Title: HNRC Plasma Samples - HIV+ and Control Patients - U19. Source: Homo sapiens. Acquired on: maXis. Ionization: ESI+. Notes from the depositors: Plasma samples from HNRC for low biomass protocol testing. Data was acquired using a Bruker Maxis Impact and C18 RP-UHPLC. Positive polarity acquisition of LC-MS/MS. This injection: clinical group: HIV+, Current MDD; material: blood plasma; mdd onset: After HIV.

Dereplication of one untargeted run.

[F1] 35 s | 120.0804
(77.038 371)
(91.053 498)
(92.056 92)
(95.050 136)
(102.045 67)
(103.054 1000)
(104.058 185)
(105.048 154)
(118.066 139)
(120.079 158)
Composition C8H10N+; not identified further.
Peaks: 103.054: C8H7+ (NH3 lost); 91.053: C7H7+ (CH3N lost); 77.038: C6H5+ (C2H5N lost)

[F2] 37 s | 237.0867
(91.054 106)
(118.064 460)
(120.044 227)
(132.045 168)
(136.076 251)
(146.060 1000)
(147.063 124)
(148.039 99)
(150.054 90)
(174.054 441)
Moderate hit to Formylkynurenine, NC(CC(=O)c1ccccc1NC=O)C(=O)O; C11H12N2O4 as [M+H]+. The formula is firmer than the structure.
Peaks: 174.054: C10H8NO2+ (CH5NO2 lost); 150.054: C8H8NO2+ (C3H5NO2 lost); 148.039: C8H6NO2+ (C3H7NO2 lost); 146.060: C9H8NO+ (C2H5NO3 lost); 136.076: C8H10NO+; 132.045: C8H6NO+; 120.044: C7H6NO+; 118.064: C8H8N+; 91.054: C7H7+

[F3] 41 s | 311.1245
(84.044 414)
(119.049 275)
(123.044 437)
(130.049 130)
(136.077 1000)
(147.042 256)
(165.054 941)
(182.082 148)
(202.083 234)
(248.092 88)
[M+H]+, C14H18N2O6, c1cc(CC(NC(=O)CCC(N)C(=O)O)C(=O)O)ccc1O, Glutamyltyrosine [level 2].
Peaks: 248.092: C13H14NO4+ (CH5NO2 lost); 165.054: C9H9O3+ from *C(Cc1ccc(O)cc1)C(=O)O; 130.049: C5H8NO3+ from *C(=O)CCC(N)C(=O)O; 123.044: C7H7O2+; 119.049: C8H7O+; 84.044: C4H6NO+

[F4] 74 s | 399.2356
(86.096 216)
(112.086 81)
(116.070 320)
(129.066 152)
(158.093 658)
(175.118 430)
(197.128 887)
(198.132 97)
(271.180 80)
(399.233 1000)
Ion C17H31N6O5+, likely [M+H]+ of C17H30N6O5; structure open.
Ranked candidates for C17H30N6O5 [M+H]+: 0.45 CC(C)CC(NC(=O)C1CCC(=O)N1)C(=O)NC(CCCN=C(N)N)C(=O)O; 0.12 Pyroglutamylisoleucylarginine, CCC(C)C(NC(=O)C1CCC(=O)N1)C(=O)NC(CCCN=C(N)N)C(=O)O; 0.43 not listed
Peaks: 399.233: precursor; 197.128: C10H17N2O2+; 175.118: C6H15N4O2+; 129.066: C5H9N2O2+; 116.070: C5H10NO2+; 112.086: C5H10N3+; 86.096: C5H12N+

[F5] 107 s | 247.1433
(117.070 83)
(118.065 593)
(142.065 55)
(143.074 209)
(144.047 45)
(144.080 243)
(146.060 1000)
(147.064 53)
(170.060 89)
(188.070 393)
Composition C14H19N2O2+; not identified further.
Peaks: 188.070: C11H10NO2+ (C3H9N lost); 170.060: C11H8NO+ (C3H11NO lost); 146.060: C9H8NO+; 144.080: C10H10N+; 142.065: C10H8N+; 118.065: C8H8N+; 117.070: C9H9+

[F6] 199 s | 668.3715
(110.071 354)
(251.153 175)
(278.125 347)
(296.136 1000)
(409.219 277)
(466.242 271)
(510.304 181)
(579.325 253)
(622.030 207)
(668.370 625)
Ion C29H50N9O9+, likely [M+H]+ of C29H49N9O9; structure open.
Peaks: 668.370: precursor; 579.325: C26H43N8O7+ (C3H7NO2 lost); 251.153: C17H19N2+; 110.071: C5H8N3+

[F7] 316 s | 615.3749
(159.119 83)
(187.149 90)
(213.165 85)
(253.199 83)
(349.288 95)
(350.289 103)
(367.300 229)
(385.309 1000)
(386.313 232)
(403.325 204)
No annotation.

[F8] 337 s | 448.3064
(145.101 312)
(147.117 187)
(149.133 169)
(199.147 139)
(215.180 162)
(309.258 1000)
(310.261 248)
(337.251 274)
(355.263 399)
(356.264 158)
Composition C26H42NO5+; not identified further.
Peaks: 355.263: C24H35O2+ (C2H7NO3 lost); 337.251: C24H33O+; 309.258: C23H33+; 199.147: C15H19+; 149.133: C11H17+; 147.117: C11H15+; 145.101: C11H13+

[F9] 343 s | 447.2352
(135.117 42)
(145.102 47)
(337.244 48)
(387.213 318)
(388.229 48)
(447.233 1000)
Composition C23H36NaO7+; not identified further.
Ranked candidates for C23H36O7 [M+Na]+: 0.11 blumicin-A, COC(=O)C1C(C(=CC=CC(C)(C)O)COC(C)=O)CCC2(C)CC1(O)CCC2O; 0.07 umbellacin H, C=C1CCC2OC2(C)CCC(C(=CCC(O)C(C)(C)O)COC(C)=O)C1C(=O)OC; 0.05 C=C1C(=O)OC2C1CC1OC(CCC1(C)OC)C(C)(O)CCCC(C)C2OC(C)=O; 0.77 not listed
Peaks: 447.233: precursor; 387.213: C21H32NaO5+ (C2H4O2 lost); 135.117: C10H15+

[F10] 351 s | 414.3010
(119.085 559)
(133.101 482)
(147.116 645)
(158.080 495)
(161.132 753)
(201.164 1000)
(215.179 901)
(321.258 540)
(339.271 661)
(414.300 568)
Composition C26H40NO3+; not identified further. Possibly formed in the source.
Peaks: 414.300: precursor; 321.258: C24H33+ (C2H7NO3 lost); 215.179: C16H23+; 201.164: C15H21+; 161.132: C12H17+; 158.080: C7H12NO3+; 147.116: C11H15+; 133.101: C10H13+; 119.085: C9H11+

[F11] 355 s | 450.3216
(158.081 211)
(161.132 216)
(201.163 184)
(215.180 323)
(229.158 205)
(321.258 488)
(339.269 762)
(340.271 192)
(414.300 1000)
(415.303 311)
Composition C26H44NO5+; not identified further. Class: Steroids and steroid derivatives. Possibly formed in the source.
Peaks: 414.300: C26H40NO3+ (2 H2O lost); 339.269: C24H35O+; 321.258: C24H33+; 229.158: C16H21O+; 215.180: C16H23+; 201.163: C15H21+; 161.132: C12H17+; 158.081: C7H12NO3+

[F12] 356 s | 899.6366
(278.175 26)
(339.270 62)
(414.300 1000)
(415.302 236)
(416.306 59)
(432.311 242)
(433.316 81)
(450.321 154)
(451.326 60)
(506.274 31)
Composition C52H87N2O10+; not identified further.
Ranked candidates for C26H43NO5 [2M+H]+: 0.30 Glycoursodeoxycholic acid, CC(CCC(=O)NCC(=O)O)C1CCC2C3C(O)CC4CC(O)CCC4(C)C3CCC12C; 0.06 glycodeoxycholic acid, CC(CCC(=O)NCC(=O)O)C1CCC2C3CCC4CC(O)CCC4(C)C3CC(O)C12C; 0.05 Glycohyodeoxycholic acid, CC(CCC(=O)NCC(=O)O)C1CCC2C3CC(O)C4CC(O)CCC4(C)C3CCC12C; 0.59 not listed
Peaks: 450.321: C26H44NO5+; 432.311: C26H42NO4+; 414.300: C26H40NO3+
